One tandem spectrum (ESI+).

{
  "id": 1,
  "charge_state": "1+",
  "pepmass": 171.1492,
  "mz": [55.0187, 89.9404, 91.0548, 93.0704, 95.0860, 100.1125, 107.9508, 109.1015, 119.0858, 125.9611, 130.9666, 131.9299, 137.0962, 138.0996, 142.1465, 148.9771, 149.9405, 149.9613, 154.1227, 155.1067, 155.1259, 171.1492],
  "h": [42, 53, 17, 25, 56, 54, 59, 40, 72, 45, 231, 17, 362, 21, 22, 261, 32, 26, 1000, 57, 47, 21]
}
The ion is C9H19N2O+. Confidence 0.95. Elutes at 68 s.
Assigned peaks: 55.0187 C3H3O+; 95.0860 C7H11+ (C2H8N2O lost); 100.1125 C6H14N+ (C3H5NO lost); 154.1227 C9H16NO+ (NH3 lost); 171.1492 C9H19N2O+ precursor

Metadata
Organism or sample type: Homo sapiens
MS platform: Q Exactive
Study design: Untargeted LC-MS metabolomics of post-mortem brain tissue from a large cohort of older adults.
Material: brain tissue
Study: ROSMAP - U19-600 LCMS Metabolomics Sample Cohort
Keywords: brain
Accession: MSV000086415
